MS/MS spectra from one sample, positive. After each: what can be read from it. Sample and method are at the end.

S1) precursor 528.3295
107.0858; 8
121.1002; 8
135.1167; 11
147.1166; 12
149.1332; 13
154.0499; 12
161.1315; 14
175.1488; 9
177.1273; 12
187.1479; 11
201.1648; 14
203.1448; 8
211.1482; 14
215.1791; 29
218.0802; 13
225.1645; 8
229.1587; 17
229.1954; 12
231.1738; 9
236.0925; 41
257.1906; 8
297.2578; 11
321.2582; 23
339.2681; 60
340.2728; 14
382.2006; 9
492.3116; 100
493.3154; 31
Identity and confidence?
The ion is C31H46NO6+. It comes off at 431 s.
Peak formulas, by exact mass: 107.0858 C8H11+; 121.1002 C9H13+; 135.1167 C10H15+; 147.1166 C11H15+; 149.1332 C11H17+; 154.0499 C7H8NO3+; 161.1315 C12H17+; 175.1488 C13H19+; 177.1273 C12H17O+; 187.1479 C14H19+; 211.1482 C16H19+; 215.1791 C16H23+; 218.0802 C12H12NO3+; 225.1645 C17H21+; 229.1587 C16H21O+; 229.1954 C17H25+; 231.1738 C16H23O+; 236.0925 C12H14NO4+; 257.1906 C18H25O+; 297.2578 C22H33+; 321.2582 C24H33+; 339.2681 C24H35O+; 382.2006 C23H28NO4+; 492.3116 C31H42NO4+

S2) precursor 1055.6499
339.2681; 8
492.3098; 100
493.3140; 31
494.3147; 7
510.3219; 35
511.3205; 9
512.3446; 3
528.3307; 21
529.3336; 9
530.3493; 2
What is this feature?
The ion is C62H91N2O12+. It comes off at 432 s.
Peak formulas, by exact mass: 339.2681 C24H35O+; 492.3098 C31H42NO4+; 510.3219 C31H44NO5+

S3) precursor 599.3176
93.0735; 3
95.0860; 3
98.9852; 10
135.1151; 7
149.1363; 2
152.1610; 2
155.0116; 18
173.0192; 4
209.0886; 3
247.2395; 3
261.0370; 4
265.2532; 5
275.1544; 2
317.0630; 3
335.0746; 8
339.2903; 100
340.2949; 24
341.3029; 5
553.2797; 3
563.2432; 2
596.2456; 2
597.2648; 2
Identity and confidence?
Likely formula C27H51O12P ([M+H]+, ion C27H52O12P+). It comes off at 435 s.
Peak formulas, by exact mass: 261.0370 C6H14O9P+; 265.2532 C18H33O+; 335.0746 C9H20O11P+; 339.2903 C21H39O3+; 341.3029 C21H41O3+

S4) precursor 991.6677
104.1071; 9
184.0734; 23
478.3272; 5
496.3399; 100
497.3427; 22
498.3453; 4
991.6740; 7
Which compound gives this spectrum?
The ion is C48H101N2O14P2+. It comes off at 438 s.
Peak formulas, by exact mass: 104.1071 C5H14NO+; 184.0734 C5H15NO4P+; 478.3272 C24H49NO6P+; 991.6740 precursor

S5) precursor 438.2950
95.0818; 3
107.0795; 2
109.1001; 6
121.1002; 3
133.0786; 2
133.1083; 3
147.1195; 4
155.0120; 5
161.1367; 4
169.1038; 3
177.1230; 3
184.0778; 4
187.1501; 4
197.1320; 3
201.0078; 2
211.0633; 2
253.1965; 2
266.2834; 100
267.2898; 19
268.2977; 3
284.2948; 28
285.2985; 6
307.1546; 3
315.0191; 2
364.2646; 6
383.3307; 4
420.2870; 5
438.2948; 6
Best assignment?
Tentative: LPE O-16:1 (C21H44NO6P, [M+H]+). It comes off at 448 s.
Peak formulas, by exact mass: 266.2834 C18H36N+; 284.2948 C18H38NO+; 420.2870 C21H43NO5P+; 438.2948 precursor

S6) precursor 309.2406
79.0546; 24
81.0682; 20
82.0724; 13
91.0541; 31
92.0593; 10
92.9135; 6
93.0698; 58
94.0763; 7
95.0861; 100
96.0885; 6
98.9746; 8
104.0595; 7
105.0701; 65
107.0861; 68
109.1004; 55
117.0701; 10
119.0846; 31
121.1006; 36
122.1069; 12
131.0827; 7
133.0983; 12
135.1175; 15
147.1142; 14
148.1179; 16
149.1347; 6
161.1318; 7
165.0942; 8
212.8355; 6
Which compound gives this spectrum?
The ion is C19H33O3+. It comes off at 449 s.
Peak formulas, by exact mass: 79.0546 C6H7+; 91.0541 C7H7+; 93.0698 C7H9+; 95.0861 C7H11+; 105.0701 C8H9+; 107.0861 C8H11+; 109.1004 C8H13+; 117.0701 C9H9+; 119.0846 C9H11+; 121.1006 C9H13+; 135.1175 C10H15+; 161.1318 C12H17+

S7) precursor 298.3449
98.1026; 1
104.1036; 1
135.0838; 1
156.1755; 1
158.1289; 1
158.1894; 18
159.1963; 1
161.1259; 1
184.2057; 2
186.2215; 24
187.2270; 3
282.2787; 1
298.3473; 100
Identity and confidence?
The ion is C20H44N+. Likely class: Organonitrogen compounds. It comes off at 452 s.
Peak formulas, by exact mass: 158.1894 C10H24N+; 184.2057 C12H26N+; 186.2215 C12H28N+; 298.3473 precursor

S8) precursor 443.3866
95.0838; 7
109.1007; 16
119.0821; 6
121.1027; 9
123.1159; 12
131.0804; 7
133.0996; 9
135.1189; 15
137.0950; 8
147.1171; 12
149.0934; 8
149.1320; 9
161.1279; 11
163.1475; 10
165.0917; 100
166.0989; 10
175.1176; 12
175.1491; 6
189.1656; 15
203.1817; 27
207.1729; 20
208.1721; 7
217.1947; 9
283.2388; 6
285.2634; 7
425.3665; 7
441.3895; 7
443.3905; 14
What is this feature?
The ion is C30H51O2+. It comes off at 454 s.
Structure candidates, most likely first: Protopanaxadiol, CC(C)=CCCC(C)(O)C1CCC2(C)C1C(O)CC1C3(C)CCC(O)C(C)(C)C3CCC12C as [M+H-H2O]+ 0.07; 3-epi-glochidiol, C=C(C)C1CCC2(C)CCC3(C)C(CCC4C5(C)C(O)CC(O)C(C)(C)C5CCC43C)C12 as [M+H]+ 0.06; Uvaol, CC1CCC2(CO)CCC3(C)C(=CCC4C5(C)CCC(O)C(C)(C)C5CCC43C)C2C1C as [M+H]+ 0.04; Betulin, C=C(C)C1CCC2(CO)CCC3(C)C(CCC4C5(C)CCC(O)C(C)(C)C5CCC43C)C12 as [M+H]+ 0.04; other 0.79
Peak formulas, by exact mass: 109.1007 C8H13+; 123.1159 C9H15+; 137.0950 C9H13O+; 147.1171 C11H15+; 149.1320 C11H17+; 163.1475 C12H19+; 165.0917 C10H13O2+; 207.1729 C14H23O+; 217.1947 C16H25+; 443.3905 precursor

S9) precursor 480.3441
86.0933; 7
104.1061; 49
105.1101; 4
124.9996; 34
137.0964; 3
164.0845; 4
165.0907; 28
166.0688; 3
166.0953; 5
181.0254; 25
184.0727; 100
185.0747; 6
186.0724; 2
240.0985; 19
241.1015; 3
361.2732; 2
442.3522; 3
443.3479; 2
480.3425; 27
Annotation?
The ion is C24H51NO6P+. It comes off at 466 s.
Peak formulas, by exact mass: 104.1061 C5H14NO+; 124.9996 C2H6O4P+; 165.0907 C10H13O2+; 181.0254 C5H10O5P+; 184.0727 C5H15NO4P+; 240.0985 C8H19NO5P+; 480.3425 precursor

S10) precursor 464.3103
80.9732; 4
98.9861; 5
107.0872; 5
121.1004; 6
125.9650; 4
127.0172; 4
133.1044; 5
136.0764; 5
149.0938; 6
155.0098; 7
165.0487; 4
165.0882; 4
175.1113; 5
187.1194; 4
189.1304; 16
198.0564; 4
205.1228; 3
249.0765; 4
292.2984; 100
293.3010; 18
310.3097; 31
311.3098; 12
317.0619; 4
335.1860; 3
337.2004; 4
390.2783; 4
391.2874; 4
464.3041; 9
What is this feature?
Likely formula C23H46NO6P ([M+H]+, ion C23H47NO6P+). Likely class: Glycerophospholipids. It comes off at 470 s.
Structure candidates for C23H46NO6P [M+H]+, most likely first: CCCCCC=CCC=CCCCCCCCCNCCOP(=O)(O)OCC(O)CO (in silico) 0.14; other 0.86
Peak formulas, by exact mass: 80.9732 H2O3P+; 121.1004 C9H13+; 155.0098 C3H8O5P+; 175.1113 C12H15O+; 292.2984 C20H38N+; 310.3097 C20H40NO+; 390.2783 C20H41NO4P+

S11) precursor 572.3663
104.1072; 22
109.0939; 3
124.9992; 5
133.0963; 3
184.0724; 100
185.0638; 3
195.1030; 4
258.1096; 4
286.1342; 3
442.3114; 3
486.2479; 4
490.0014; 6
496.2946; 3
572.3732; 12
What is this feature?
LPC 22:4, C30H54NO7P, [M+H]+; lysophosphatidylcholine by its class-specific fragments. It comes off at 479 s.
Peak formulas, by exact mass: 104.1072 C5H14NO+; 124.9992 C2H6O4P+; 184.0724 C5H15NO4P+; 258.1096 C8H21NO6P+; 572.3732 precursor

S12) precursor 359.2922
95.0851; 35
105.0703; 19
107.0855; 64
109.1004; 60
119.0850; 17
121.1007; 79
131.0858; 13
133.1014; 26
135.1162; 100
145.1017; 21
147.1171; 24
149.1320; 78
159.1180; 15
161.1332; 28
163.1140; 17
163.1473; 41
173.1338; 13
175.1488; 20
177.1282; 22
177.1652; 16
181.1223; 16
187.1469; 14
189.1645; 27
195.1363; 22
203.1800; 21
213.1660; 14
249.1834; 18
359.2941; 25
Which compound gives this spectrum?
The ion is C24H39O2+. It comes off at 504 s.
Peak formulas, by exact mass: 95.0851 C7H11+; 105.0703 C8H9+; 107.0855 C8H11+; 109.1004 C8H13+; 119.0850 C9H11+; 121.1007 C9H13+; 131.0858 C10H11+; 133.1014 C10H13+; 135.1162 C10H15+; 145.1017 C11H13+; 147.1171 C11H15+; 149.1320 C11H17+; 163.1473 C12H19+; 175.1488 C13H19+; 181.1223 C11H17O2+; 187.1469 C14H19+; 189.1645 C14H21+; 195.1363 C12H19O2+; 203.1800 C15H23+; 249.1834 C16H25O2+; 359.2941 precursor

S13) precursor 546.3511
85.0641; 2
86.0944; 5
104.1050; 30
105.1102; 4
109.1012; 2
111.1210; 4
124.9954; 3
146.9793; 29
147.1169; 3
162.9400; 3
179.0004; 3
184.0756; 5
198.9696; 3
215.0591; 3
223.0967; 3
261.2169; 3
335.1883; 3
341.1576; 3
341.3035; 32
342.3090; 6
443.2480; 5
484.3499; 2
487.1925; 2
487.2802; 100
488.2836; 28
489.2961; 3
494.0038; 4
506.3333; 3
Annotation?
Level 3: C26H54NO7P | [M+Na]+ | LPC 18:0 or isomer. It comes off at 526 s.
Peak formulas, by exact mass: 109.1012 C8H13+; 341.3035 C21H41O3+; 487.2802 C23H45NaO7P+

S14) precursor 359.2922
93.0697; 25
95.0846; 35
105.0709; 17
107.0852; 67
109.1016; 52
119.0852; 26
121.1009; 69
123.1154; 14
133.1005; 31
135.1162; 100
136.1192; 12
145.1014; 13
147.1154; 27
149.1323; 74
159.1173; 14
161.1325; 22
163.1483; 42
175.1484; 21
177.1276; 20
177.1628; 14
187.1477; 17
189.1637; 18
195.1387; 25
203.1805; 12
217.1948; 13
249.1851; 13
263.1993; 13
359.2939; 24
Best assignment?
The ion is C24H39O2+. It comes off at 530 s.
Peak formulas, by exact mass: 93.0697 C7H9+; 95.0846 C7H11+; 107.0852 C8H11+; 109.1016 C8H13+; 119.0852 C9H11+; 121.1009 C9H13+; 133.1005 C10H13+; 135.1162 C10H15+; 145.1014 C11H13+; 149.1323 C11H17+; 159.1173 C12H15+; 161.1325 C12H17+; 163.1483 C12H19+; 175.1484 C13H19+; 177.1276 C12H17O+; 177.1628 C13H21+; 187.1477 C14H19+; 189.1637 C14H21+; 195.1387 C12H19O2+; 217.1948 C16H25+; 249.1851 C16H25O2+; 263.1993 C17H27O2+; 359.2939 precursor

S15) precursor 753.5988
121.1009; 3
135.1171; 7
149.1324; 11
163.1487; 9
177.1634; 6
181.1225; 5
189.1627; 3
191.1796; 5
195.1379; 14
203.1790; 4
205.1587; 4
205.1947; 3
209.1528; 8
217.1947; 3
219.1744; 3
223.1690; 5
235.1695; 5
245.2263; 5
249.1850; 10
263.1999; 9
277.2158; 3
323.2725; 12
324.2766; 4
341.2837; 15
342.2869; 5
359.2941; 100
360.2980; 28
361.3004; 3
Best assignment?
The ion is C48H81O6+. Likely class: Steroids and steroid derivatives. It comes off at 530 s.
Peak formulas, by exact mass: 135.1171 C10H15+; 149.1324 C11H17+; 163.1487 C12H19+; 177.1634 C13H21+; 181.1225 C11H17O2+; 191.1796 C14H23+; 195.1379 C12H19O2+; 203.1790 C15H23+; 209.1528 C13H21O2+; 223.1690 C14H23O2+; 235.1695 C15H23O2+; 245.2263 C18H29+; 249.1850 C16H25O2+; 263.1999 C17H27O2+; 323.2725 C24H35+; 341.2837 C24H37O+; 359.2941 C24H39O2+

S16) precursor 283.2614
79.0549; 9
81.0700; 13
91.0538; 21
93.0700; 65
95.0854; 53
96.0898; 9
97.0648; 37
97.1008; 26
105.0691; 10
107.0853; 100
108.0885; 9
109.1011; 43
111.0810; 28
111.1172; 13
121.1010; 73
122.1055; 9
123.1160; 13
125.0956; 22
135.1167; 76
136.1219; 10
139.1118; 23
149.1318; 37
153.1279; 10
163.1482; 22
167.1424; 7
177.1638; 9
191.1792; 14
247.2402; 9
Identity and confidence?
The ion is C18H35O2+. It comes off at 534 s.
Peak formulas, by exact mass: 79.0549 C6H7+; 81.0700 C6H9+; 91.0538 C7H7+; 93.0700 C7H9+; 95.0854 C7H11+; 97.0648 C6H9O+; 97.1008 C7H13+; 105.0691 C8H9+; 107.0853 C8H11+; 109.1011 C8H13+; 111.0810 C7H11O+; 111.1172 C8H15+; 121.1010 C9H13+; 123.1160 C9H15+; 125.0956 C8H13O+; 135.1167 C10H15+; 139.1118 C9H15O+; 149.1318 C11H17+; 153.1279 C10H17O+; 167.1424 C11H19O+; 247.2402 C18H31+

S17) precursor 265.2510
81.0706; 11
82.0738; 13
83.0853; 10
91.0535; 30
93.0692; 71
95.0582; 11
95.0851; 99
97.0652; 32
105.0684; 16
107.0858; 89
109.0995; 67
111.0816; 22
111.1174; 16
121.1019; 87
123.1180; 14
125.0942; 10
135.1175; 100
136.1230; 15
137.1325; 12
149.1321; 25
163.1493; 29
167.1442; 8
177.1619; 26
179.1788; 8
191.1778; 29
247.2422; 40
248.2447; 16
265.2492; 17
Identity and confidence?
The ion is C18H33O+. It comes off at 535 s.
Peak formulas, by exact mass: 81.0706 C6H9+; 83.0853 C6H11+; 91.0535 C7H7+; 93.0692 C7H9+; 95.0851 C7H11+; 97.0652 C6H9O+; 107.0858 C8H11+; 111.1174 C8H15+; 121.1019 C9H13+; 135.1175 C10H15+; 137.1325 C10H17+; 149.1321 C11H17+; 179.1788 C13H23+; 247.2422 C18H31+; 265.2492 precursor

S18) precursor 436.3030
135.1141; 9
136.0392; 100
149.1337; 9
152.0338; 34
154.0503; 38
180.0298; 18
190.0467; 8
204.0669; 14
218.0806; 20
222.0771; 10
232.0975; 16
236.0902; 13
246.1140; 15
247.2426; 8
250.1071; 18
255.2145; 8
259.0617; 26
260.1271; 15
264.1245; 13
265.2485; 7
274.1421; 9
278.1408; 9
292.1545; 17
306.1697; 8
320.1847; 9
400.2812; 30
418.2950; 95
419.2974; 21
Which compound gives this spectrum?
Likely formula C25H41NO5 ([M+H]+, ion C25H42NO5+). It comes off at 541 s.
Structure candidates for C25H41NO5 [M+H]+, most likely first: CCCCCCC(O)CCCCCCCCCCC(=O)Nc1ccc(O)c(C(=O)O)c1 (in silico) 0.21; other 0.79
Peak formulas, by exact mass: 136.0392 C7H6NO2+; 152.0338 C7H6NO3+; 154.0503 C7H8NO3+; 180.0298 C8H6NO4+; 218.0806 C12H12NO3+; 232.0975 C13H14NO3+; 236.0902 C12H14NO4+; 247.2426 C18H31+; 250.1071 C13H16NO4+; 292.1545 C16H22NO4+; 306.1697 C17H24NO4+; 320.1847 C18H26NO4+; 418.2950 C25H40NO4+

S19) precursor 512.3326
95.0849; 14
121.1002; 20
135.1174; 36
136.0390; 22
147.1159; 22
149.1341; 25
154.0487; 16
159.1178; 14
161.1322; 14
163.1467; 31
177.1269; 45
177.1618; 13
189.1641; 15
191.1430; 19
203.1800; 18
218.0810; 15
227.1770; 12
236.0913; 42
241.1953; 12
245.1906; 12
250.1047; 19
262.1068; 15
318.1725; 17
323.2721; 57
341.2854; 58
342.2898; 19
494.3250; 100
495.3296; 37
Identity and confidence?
Likely formula C31H45NO5 ([M+H]+, ion C31H46NO5+). It comes off at 542 s.
Structure candidates for C31H45NO5 [M+H]+, most likely first: CC(CCC(=O)Nc1ccc(O)c(C(=O)O)c1)C1CCC2C3CCC4CC(O)CCC4(C)C3CCC12C (in silico) 0.20; CC(CCC(=O)Nc1ccc(O)c(C(=O)O)c1)C1CCC2C3C(O)CC4CCCCC4(C)C3CCC12C 0.05; other 0.75
Peak formulas, by exact mass: 95.0849 C7H11+; 121.1002 C9H13+; 135.1174 C10H15+; 136.0390 C7H6NO2+; 147.1159 C11H15+; 154.0487 C7H8NO3+; 161.1322 C12H17+; 177.1269 C12H17O+; 189.1641 C14H21+; 191.1430 C13H19O+; 203.1800 C15H23+; 218.0810 C12H12NO3+; 236.0913 C12H14NO4+; 241.1953 C18H25+; 245.1906 C17H25O+; 262.1068 C14H16NO4+; 323.2721 C24H35+; 494.3250 C31H44NO4+

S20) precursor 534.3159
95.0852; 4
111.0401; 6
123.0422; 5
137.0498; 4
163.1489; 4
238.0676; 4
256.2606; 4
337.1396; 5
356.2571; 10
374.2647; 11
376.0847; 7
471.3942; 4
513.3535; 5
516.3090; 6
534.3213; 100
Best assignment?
Likely formula C31H45NO5 ([M+Na]+, ion C31H45NNaO5+). This ion alone may not settle the call. It comes off at 544 s.
Peak formulas, by exact mass: 95.0852 C7H11+; 123.0422 C5H8NaO2+; 238.0676 C9H13NNaO5+; 337.1396 C19H22NaO4+; 374.2647 C21H37NNaO3+; 516.3090 C31H43NNaO4+; 534.3213 precursor

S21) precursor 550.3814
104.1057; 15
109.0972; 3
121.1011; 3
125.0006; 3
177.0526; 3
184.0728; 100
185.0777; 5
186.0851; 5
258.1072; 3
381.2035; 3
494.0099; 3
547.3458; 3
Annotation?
[M+H]+ of LPC 20:1, C28H56NO7P (rule-based lipid annotation). It comes off at 545 s.
Peak formulas, by exact mass: 184.0728 C5H15NO4P+

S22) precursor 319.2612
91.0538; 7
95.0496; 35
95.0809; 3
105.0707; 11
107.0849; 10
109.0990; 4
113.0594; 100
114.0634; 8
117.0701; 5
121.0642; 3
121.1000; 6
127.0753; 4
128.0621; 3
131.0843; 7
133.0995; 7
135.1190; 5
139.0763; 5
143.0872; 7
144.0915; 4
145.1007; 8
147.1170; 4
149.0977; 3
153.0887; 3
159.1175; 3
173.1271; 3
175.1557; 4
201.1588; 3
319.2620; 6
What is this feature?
The ion is C21H35O2+. It comes off at 548 s.
Peak formulas, by exact mass: 91.0538 C7H7+; 95.0496 C6H7O+; 105.0707 C8H9+; 107.0849 C8H11+; 113.0594 C6H9O2+; 117.0701 C9H9+; 121.1000 C9H13+; 131.0843 C10H11+; 145.1007 C11H13+; 319.2620 precursor

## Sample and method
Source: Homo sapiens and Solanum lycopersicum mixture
Mass spectrometer: maXis
Preparation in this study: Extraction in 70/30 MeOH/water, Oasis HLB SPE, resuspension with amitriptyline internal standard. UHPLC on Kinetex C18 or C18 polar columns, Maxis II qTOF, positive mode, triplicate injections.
Serum percent: 25
Material: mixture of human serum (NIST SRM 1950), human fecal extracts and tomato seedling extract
Extract: 70/30 methanol/water, SPE Oasis HLB
Data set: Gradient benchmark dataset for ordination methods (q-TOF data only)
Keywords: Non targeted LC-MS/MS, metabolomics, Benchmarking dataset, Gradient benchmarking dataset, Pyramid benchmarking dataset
